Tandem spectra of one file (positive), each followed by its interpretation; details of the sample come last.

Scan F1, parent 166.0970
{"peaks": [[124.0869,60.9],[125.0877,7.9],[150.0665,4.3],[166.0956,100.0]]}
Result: Likely formula C8H11N3O ([M+H]+, ion C8H12N3O+). Likely class: Organonitrogen compounds. Eluted at 715 s.
Fragment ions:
  166.0956 C8H12N3O+ (precursor)
  150.0665 C7H8N3O+ (loss of CH4)
  124.0869 C6H10N3+ (loss of C2H2O)
Chance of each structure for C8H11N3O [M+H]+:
  N-(2,5-dimethylpyrimidin-4-yl)acetamide, CC(=O)Nc1nc(C)ncc1C (in silico) 0.08
  N-(2,6-dimethylpyrimidin-4-yl)acetamide, CC(=O)Nc1cc(C)nc(C)n1 (in silico) 0.06
  N-(4,6-dimethylpyrimidin-2-yl)acetamide, CC(=O)Nc1nc(C)cc(C)n1 0.06
  something else 0.80

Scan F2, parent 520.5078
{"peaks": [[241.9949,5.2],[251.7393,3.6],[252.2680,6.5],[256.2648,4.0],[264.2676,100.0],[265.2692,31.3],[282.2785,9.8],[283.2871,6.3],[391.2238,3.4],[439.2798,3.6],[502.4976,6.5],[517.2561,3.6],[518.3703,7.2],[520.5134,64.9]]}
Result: Cer 18:1;O2/16:0, C34H67NO3, [M+H-H2O]+; ceramide by its class-specific fragments. Eluted at 744 s.
Fragment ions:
  520.5134 C34H66NO2+ (precursor)
  502.4976 C34H64NO+ (loss of H2O)
  282.2785 C18H36NO+
  264.2676 C18H34N+
  252.2680 C17H34N+

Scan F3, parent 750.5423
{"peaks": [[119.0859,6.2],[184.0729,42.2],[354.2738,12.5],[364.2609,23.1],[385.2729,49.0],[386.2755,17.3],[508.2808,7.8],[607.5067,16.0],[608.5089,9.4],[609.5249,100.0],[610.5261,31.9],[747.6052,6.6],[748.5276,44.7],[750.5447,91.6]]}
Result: The ion is C43H77NO7P+. Likely class: Glycerophospholipids. Eluted at 691 s.
Fragment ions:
  750.5447 C43H77NO7P+ (precursor)
  609.5249 C41H69O3+ (loss of C2H8NO4P)
  508.2808 C27H43NO6P+
  385.2729 C25H37O3+
  184.0729 C5H15NO4P+
  119.0859 C9H11+

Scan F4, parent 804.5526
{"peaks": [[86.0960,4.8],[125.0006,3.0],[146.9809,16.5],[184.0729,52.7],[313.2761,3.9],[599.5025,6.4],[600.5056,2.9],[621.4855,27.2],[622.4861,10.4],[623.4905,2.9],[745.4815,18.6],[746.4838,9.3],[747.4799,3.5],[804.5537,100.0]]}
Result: The ion is C44H80NNaO8P+. Likely class: Glycerophospholipids. Eluted at 700 s.
Fragment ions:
  804.5537 C44H80NNaO8P+ (precursor)
  599.5025 C39H67O4+
  146.9809 C2H5NaO4P+
  86.0960 C5H12N+

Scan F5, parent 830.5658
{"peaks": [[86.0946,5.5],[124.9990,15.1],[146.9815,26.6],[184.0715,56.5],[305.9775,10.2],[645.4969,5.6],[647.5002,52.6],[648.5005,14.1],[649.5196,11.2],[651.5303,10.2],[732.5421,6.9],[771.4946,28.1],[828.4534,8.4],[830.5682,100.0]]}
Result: The ion is C46H82NNaO8P+. Likely class: Glycerophospholipids. Eluted at 713 s.
Fragment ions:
  830.5682 C46H82NNaO8P+ (precursor)
  771.4946 C43H73NaO8P+ (loss of C3H9N)
  649.5196 C43H69O4+ (loss of C3H13NNaO4P)
  184.0715 C9H12O4+•
  146.9815 C2H5NaO4P+

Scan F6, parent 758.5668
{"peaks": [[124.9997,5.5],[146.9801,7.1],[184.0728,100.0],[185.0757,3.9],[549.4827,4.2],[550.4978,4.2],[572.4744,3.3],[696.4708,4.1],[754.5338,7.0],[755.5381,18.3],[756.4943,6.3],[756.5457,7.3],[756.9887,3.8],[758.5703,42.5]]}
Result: Likely formula C42H80NO8P ([M+H]+, ion C42H81NO8P+). Eluted at 874 s.
Fragment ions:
  758.5703 C42H81NO8P+ (precursor)
  184.0728 C5H15NO4P+
  124.9997 C2H6O4P+

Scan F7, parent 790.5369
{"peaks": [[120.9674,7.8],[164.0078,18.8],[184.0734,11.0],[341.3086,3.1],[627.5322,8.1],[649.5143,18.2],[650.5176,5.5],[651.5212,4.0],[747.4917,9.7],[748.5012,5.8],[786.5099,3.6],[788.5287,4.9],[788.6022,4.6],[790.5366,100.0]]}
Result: The ion is C43H78NNaO8P+. Likely class: Glycerophospholipids. Eluted at 793 s.
Fragment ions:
  790.5366 C43H78NNaO8P+ (precursor)
  748.5012 C41H74NaO8P+•
  747.4917 C41H73NaO8P+ (loss of C2H5N)
  649.5143 C41H70NaO4+ (loss of C2H8NO4P)
  164.0078 C2H8NNaO4P+
  120.9674 C2H2O4P+

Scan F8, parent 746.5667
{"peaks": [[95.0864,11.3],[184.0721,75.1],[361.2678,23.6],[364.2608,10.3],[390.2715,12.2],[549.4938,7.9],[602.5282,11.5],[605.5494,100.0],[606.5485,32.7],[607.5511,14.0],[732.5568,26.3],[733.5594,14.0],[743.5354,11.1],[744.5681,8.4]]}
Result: The ion is C41H81NO8P+. Likely class: Glycerophospholipids. Eluted at 719 s.
Fragment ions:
  605.5494 C39H73O4+ (loss of C2H8NO4P)
  184.0721 C5H15NO4P+

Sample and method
Species: Mus musculus
MS platform: maXis
Health: autism spectrum disorder model
Title: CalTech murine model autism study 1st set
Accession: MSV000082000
